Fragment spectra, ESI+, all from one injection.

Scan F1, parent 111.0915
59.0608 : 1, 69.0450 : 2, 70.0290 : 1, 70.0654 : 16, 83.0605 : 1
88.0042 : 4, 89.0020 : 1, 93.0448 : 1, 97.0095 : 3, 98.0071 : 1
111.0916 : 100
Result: Fragment formulas: 83.0605 C4H7N2+, 70.0654 C4H8N+, 69.0450 C3H5N2+. The ion is C6H11N2+. Confidence 1.00. tR 7.6 min.

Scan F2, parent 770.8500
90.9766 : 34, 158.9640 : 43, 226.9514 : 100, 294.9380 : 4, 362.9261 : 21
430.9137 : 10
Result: No confident match or formula. tR 8.2 min.

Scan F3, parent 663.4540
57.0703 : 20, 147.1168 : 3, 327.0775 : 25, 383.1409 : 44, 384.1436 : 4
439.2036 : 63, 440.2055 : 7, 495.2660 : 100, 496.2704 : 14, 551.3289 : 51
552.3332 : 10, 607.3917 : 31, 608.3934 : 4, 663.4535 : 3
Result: Assigned ions: 551.3289 C34H48O4P+, 495.2660 C30H40O4P+, 439.2036 C26H32O4P+, 383.1409 C22H24O4P+. [M+H]+ of Tris(2,4-di-tert-butylphenyl)phosphate (C42H63O4P); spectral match. CC(C)(C)c1cc(C(C)(C)C)ccc1OP(=O)(Oc1ccc(C(C)(C)C)cc1C(C)(C)C)Oc1ccc(C(C)(C)C)cc1C(C)(C)C. Compound class: Organic acids and derivatives > Organic phosphoric acids and derivatives. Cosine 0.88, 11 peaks. tR 7.5 min.

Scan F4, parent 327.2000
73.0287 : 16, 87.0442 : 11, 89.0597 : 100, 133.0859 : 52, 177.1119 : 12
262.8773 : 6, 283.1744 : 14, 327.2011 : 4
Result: Fragments: 133.0859 C6H13O3+, 89.0597 C4H9O2+. heptaethylene glycol, OCCOCCOCCOCCOCCOCCOCCO or a close isomer (C14H30O8, [M+H]+). Likely class: Organooxygen compounds. Confidence 0.96. tR 8.5 min.
Structure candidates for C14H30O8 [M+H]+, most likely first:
  50% heptaethylene glycol, OCCOCCOCCOCCOCCOCCOCCO
  50% not listed

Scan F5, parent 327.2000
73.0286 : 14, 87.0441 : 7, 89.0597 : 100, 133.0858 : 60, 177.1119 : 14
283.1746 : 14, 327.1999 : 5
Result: Assigned ions: 283.1746 C12H27O7+, 177.1119 C8H17O4+, 133.0858 C6H13O3+, 89.0597 C4H9O2+. heptaethylene glycol, OCCOCCOCCOCCOCCOCCOCCO or a close isomer (C14H30O8, [M+H]+). Likely class: Organooxygen compounds. Confidence 0.96. tR 9.4 min.
Structure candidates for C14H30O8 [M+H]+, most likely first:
  50% heptaethylene glycol, OCCOCCOCCOCCOCCOCCOCCO
  50% not listed

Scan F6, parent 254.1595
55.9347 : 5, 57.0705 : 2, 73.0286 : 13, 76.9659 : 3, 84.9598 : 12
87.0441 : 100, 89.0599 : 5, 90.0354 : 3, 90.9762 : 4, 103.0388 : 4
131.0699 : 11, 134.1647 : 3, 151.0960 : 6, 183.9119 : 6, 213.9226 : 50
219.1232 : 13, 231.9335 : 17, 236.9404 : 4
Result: Fragment formulas: 219.1232 C10H19O5+, 87.0441 C4H7O2+, 73.0286 C3H5O2+. Ion C10H24NO6+, likely [M+NH4]+ of C10H20O6; structure open. Confidence 0.99. tR 9.0 min.
Structure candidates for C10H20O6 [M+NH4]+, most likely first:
  15% O=CCOCCOCCOCCOCCO
  3% 2-[2-[2-(2-hydroxyethoxy)ethoxy]ethoxy]ethyl acetate, CC(=O)OCCOCCOCCOCCO (in silico)
  82% not listed

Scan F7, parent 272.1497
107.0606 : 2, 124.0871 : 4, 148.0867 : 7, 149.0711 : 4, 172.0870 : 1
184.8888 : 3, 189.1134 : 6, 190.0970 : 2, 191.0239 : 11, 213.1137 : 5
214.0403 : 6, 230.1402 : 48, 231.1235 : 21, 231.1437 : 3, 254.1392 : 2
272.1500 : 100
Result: The ion is C14H18N5O+. This ion alone may not settle the call. Confidence 0.96. tR 8.2 min.

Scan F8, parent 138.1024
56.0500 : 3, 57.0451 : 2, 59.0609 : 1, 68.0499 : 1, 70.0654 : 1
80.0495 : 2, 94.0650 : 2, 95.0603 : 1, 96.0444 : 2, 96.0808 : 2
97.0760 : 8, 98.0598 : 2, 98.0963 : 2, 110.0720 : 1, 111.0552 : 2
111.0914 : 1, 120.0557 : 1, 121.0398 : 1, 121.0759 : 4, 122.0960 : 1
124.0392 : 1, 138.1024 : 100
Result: Fragment formulas: 121.0759 C7H9N2+, 97.0760 C5H9N2+, 94.0650 C6H8N+, 56.0500 C3H6N+. The ion is C7H12N3+. Confidence 1.00. tR 7.8 min.

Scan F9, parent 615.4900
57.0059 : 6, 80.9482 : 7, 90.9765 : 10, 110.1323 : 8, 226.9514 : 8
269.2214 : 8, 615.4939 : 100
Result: Unknown. tR 7.8 min.

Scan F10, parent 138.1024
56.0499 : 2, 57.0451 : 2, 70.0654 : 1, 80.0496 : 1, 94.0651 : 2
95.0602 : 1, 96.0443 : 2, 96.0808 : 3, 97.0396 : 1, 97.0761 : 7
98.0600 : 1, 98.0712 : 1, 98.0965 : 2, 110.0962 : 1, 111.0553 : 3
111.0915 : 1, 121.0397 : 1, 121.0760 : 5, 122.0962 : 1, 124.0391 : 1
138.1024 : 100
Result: Peaks explained: 121.0760 C7H9N2+, 97.0761 C5H9N2+. The ion is C7H12N3+. Confidence 1.00. tR 7.4 min.

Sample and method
Source given for the study: environmental samples
MS platform: Q Exactive
Preparation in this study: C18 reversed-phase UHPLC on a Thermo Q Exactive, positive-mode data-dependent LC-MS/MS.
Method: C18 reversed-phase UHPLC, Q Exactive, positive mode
Title: EMP 500 Metabolomics
